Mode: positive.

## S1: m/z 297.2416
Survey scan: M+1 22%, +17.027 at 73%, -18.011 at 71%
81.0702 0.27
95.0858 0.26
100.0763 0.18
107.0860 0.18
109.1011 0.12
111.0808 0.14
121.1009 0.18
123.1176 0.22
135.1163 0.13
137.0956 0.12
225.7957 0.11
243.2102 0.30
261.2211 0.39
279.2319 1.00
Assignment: Ion formula C18H33O3+; adduct and structure open. Retention time: 0.4 min. Energy setting: 25.
Annotated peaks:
  279.2319: C18H31O2+ loss of H2O
  261.2211: C18H29O+ loss of 2 H2O
  243.2102: C18H27+ loss of 3 H2O
  137.0956: C9H13O+ loss of C9H20O2
  135.1163: C10H15+ loss of C8H18O3
  123.1176: C9H15+ loss of C9H18O3
  121.1009: C9H13+ loss of C9H20O3
  111.0808: C7H11O+ loss of C11H22O2
  109.1011: C8H13+ loss of C10H20O3
  107.0860: C8H11+ loss of C10H22O3
  95.0858: C7H11+
  81.0702: C6H9+

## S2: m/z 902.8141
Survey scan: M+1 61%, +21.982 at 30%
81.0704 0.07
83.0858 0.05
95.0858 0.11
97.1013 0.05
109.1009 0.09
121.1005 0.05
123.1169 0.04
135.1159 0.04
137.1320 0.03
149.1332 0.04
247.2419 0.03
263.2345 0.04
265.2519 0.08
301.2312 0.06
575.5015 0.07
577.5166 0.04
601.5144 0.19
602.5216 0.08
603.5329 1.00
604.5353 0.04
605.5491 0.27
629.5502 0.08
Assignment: triacylglycerol; TG 54:3; C57H104O6; [M+NH4]+. Retention time: 0.4 min. Energy setting: 25.
Annotated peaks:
  629.5502: C41H73O4+
  605.5491: C39H73O4+
  603.5329: C39H71O4+
  265.2519: C18H33O+
  149.1332: C11H17+
  121.1005: C9H13+
  109.1009: C8H13+
  97.1013: C7H13+
  95.0858: C7H11+
  83.0858: C6H11+
  81.0704: C6H9+

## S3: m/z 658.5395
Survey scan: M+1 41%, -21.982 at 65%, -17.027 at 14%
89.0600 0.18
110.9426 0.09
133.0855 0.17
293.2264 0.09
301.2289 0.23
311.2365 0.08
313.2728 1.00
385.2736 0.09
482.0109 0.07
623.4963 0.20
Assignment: Ion C41H72NO5+, likely [M+NH4]+ of C41H68O5; structure open. Likely class: Glycerolipids. Retention time: 0.4 min. Energy setting: 25.
Annotated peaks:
  385.2736: C25H37O3+
  313.2728: C19H37O3+
  311.2365: C22H31O+
  293.2264: C22H29+

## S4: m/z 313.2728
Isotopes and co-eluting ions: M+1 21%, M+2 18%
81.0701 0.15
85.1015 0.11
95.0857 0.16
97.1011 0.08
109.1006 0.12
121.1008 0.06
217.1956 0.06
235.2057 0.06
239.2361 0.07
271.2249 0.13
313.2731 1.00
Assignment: Ion formula C19H37O3+; adduct and structure open. May be an in-source fragment. Retention time: 0.4 min. Energy setting: 25.
Annotated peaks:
  313.2731: precursor
  235.2057: C16H27O+ loss of C3H10O2
  217.1956: C16H25+ loss of C3H12O3
  121.1008: C9H13+ loss of C10H24O3
  109.1006: C8H13+
  97.1011: C7H13+
  95.0857: C7H11+
  85.1015: C6H13+
  81.0701: C6H9+

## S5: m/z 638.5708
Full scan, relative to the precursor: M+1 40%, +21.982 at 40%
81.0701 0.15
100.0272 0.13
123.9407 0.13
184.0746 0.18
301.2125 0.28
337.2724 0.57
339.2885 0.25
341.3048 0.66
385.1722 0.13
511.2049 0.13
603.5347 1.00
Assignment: DG 36:2, C39H72O5, [M+NH4]+; diacylglycerol by its class-specific fragments. Sum composition; the individual chains are not resolved. Retention time: 0.5 min. Energy setting: 25.
Annotated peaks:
  603.5347: C39H71O4+ loss of H2O + NH3
  341.3048: C21H41O3+
  339.2885: C21H39O3+
  81.0701: C6H9+

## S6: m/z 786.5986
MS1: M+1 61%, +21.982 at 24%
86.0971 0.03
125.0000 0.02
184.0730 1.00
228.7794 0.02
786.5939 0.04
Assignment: Ion formula C44H85NO8P+; adduct and structure open. Retention time: 0.5 min. Energy setting: 25.
Annotated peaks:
  786.5939: precursor
  184.0730: C5H15NO4P+

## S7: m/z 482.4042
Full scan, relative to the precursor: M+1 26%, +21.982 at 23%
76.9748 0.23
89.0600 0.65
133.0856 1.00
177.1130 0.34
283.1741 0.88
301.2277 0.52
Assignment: Ion C25H56NO7+, likely [M+NH4]+ of C25H52O7; structure open. Likely class: Organooxygen compounds. Retention time: 0.5 min. Energy setting: 25.
Ranked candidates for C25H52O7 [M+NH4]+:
  CCCCCCCCCCCCCOCCOCCOCCOCCOCCOCCO: 0.28
  CCCCCCCCCCCC(C)OCCOCCOCCOCCOCCOCCO (in silico): 0.06
  not listed: 0.66

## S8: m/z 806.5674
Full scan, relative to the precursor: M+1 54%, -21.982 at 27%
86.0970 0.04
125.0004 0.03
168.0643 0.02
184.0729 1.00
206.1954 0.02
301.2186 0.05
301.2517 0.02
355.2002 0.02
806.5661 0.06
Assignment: Fragments are those of a phosphatidylcholine. Mass fits PC 38:6, C46H80NO8P, as [M+H]+. Only the total of carbons and double bonds is known. Retention time: 0.5 min. Energy setting: 25.
Annotated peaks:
  806.5661: precursor
  184.0729: C5H15NO4P+
  86.0970: C5H12N+

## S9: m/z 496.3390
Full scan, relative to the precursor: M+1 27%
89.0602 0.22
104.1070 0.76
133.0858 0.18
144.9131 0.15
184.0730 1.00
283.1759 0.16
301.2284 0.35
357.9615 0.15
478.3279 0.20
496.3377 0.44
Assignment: LPC 16:0, C24H50NO7P, [M+H]+; lysophosphatidylcholine by its class-specific fragments. Branching and the place of the chain on the backbone are not determined. Retention time: 0.5 min. Energy setting: 25.
Annotated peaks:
  496.3377: precursor
  478.3279: C24H49NO6P+ loss of H2O
  184.0730: C5H15NO4P+
  104.1070: C5H14NO+

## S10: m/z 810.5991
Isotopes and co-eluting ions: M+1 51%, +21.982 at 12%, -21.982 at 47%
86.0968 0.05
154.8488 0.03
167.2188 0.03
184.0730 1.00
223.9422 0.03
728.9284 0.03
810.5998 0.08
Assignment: Lipid: PC 38:4 (C46H84NO8P, [M+H]+). Retention time: 0.5 min. Energy setting: 25.
Annotated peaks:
  810.5998: precursor
  184.0730: C5H15NO4P+
  86.0968: C5H12N+

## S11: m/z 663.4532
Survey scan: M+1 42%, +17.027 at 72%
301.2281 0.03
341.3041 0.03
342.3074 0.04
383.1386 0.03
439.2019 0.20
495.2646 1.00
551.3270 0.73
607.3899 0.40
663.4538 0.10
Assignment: Neutral formula C42H63O4P ([M+H]+); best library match Tris(2,4-di-tert-butylphenyl)phosphate, SMILES CC(C)(C)c1cc(C(C)(C)C)ccc1OP(=O)(Oc1ccc(C(C)(C)C)cc1C(C)(C)C)Oc1ccc(C(C)(C)C)cc1C(C)(C)C. Regioisomers cannot be ruled out by MS2. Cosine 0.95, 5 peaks. Retention time: 0.5 min. Energy setting: 25.
Annotated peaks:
  663.4538: precursor
  607.3899: C38H56O4P+ loss of C4H8
  551.3270: C34H48O4P+ loss of C8H16
  495.2646: C30H40O4P+ loss of C12H24
  439.2019: C26H32O4P+

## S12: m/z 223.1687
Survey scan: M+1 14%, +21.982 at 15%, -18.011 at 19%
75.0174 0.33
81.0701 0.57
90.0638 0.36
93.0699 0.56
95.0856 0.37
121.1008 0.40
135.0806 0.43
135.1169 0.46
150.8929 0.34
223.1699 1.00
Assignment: Ion formula C14H23O2+; adduct and structure open. Retention time: 0.5 min. Energy setting: 25.
Annotated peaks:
  223.1699: precursor
  135.1169: C10H15+ loss of C4H8O2
  135.0806: C9H11O+ loss of C5H12O
  121.1008: C9H13+ loss of C5H10O2
  95.0856: C7H11+ loss of C7H12O2
  93.0699: C7H9+ loss of C7H14O2
  81.0701: C6H9+ loss of C8H14O2
Ranked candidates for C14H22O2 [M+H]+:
  ethyl (E)-3-(2,6,6-trimethylcyclohexen-1-yl)prop-2-enoate, CCOC(=O)C=CC1=C(C)CCCC1(C)C: 0.16
  (4-prop-1-en-2-ylcyclohexen-1-yl)methyl 2-methylpropanoate, C=C(C)C1CC=C(COC(=O)C(C)C)CC1: 0.07
  CC12CCC3C(CC3(C)C)C(C)(C1)OC2=O: 0.06
  not listed: 0.71

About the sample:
Sample origin: Mus musculus
Acquired on: Thermo Q Exactive Plus Orbitrap
Sample: method: positive mode, reversed phase C18; material: liver; genotype: wild type; treatment: 24 h fasting, no NAC; chromatography: Reversed phase; ACQUITY UPLC CSH C18 (100 x 2.1mm,1.7um)
Title: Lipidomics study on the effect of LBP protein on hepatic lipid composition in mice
